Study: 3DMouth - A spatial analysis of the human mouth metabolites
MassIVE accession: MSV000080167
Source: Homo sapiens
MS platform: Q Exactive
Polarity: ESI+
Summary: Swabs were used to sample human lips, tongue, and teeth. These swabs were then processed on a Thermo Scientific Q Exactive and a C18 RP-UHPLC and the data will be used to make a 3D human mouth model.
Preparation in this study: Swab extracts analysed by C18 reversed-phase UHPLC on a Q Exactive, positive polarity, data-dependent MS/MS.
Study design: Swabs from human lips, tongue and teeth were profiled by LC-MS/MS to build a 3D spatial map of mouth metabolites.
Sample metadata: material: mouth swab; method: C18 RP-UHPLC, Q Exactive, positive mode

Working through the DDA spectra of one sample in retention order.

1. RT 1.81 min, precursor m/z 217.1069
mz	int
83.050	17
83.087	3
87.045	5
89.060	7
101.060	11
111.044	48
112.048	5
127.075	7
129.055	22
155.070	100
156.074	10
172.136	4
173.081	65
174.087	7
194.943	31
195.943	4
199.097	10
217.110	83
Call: Composition C10H17O5+; not identified further. Confidence 0.99.
Fragment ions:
83.050 C5H7O+
87.045 C4H7O2+
89.060 C4H9O2+
101.060 C5H9O2+
111.044 C6H7O2+
127.075 C7H11O2+ (loss of C3H6O3)
129.055 C6H9O3+ (loss of C4H8O2)
173.081 C8H13O4+ (loss of C2H4O)
199.097 C10H15O4+ (loss of H2O)
217.110 precursor

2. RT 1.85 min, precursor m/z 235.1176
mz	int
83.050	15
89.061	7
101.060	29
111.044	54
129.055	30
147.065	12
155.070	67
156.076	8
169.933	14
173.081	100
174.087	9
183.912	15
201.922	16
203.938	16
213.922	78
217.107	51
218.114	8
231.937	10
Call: Likely formula C10H18O6 ([M+H]+, ion C10H19O6+). Confidence 0.92.
Chance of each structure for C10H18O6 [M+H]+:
bis(2-hydroxyethyl) hexanedioate, O=C(CCCCC(=O)OCCO)OCCO 0.37
6-[2-(2-hydroxyethoxy)ethoxy]-6-oxohexanoic acid, O=C(O)CCCCC(=O)OCCOCCO 0.04
something else 0.59
Fragment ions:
83.050 C5H7O+
89.061 C4H9O2+
101.060 C5H9O2+
111.044 C6H7O2+
129.055 C6H9O3+
147.065 C6H11O4+ (loss of C4H8O2)
173.081 C8H13O4+ (loss of C2H6O2)
217.107 C10H17O5+ (loss of H2O)

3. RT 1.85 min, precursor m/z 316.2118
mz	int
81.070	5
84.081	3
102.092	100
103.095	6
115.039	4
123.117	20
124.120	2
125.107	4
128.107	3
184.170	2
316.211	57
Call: Likely formula C16H29NO5 ([M+H]+, ion C16H30NO5+). Likely class: Fatty Acyls. Confidence 0.92.
Chance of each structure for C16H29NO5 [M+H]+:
COC(=O)CCC(=O)OCCN1C(C)(C)CC(O)CC1(C)C 0.11
CC1(C)CC(OC(=O)CCCC(=O)O)CC(C)(C)N1CCO (in silico) 0.03
COC(=O)CCC(=O)OC1CC(C)(C)N(CCO)C(C)(C)C1 (in silico) 0.03
something else 0.83
Fragment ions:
81.070 C6H9+
102.092 C5H12NO+
115.039 C5H7O3+
123.117 C9H15+
316.211 precursor

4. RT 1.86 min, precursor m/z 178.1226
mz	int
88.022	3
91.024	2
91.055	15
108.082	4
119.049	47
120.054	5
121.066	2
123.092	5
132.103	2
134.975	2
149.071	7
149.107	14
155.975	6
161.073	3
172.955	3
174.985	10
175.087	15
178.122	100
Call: Composition C11H16NO+; not identified further. Confidence 0.98.
Fragment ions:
91.055 C7H7+ (loss of C4H9NO)
108.082 C7H10N+ (loss of C4H6O)
119.049 C8H7O+ (loss of C3H9N)
178.122 precursor

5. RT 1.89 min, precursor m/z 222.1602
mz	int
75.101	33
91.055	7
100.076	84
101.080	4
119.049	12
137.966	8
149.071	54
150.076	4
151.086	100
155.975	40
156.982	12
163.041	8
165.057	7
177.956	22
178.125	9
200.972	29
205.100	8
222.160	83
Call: Likely formula C12H19N3O ([M+H]+, ion C12H20N3O+). Confidence 0.96.
Chance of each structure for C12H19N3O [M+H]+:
3-(3-amino-4-methylphenyl)-1,1-diethylurea, CCN(CC)C(=O)Nc1ccc(C)c(N)c1 0.12
3-(3-amino-2-methylphenyl)-1,1-diethylurea, CCN(CC)C(=O)Nc1cccc(N)c1C 0.11
3-(5-amino-2-methylphenyl)-1,1-diethylurea, CCN(CC)C(=O)Nc1cc(N)ccc1C 0.08
something else 0.69
Fragment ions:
91.055 C7H7+
100.076 C5H10NO+
119.049 C8H7O+
149.071 C8H9N2O+ (loss of C4H11N)
151.086 C8H11N2O+ (loss of C4H9N)
178.125 C11H16NO+ (loss of CH4N2)
222.160 precursor
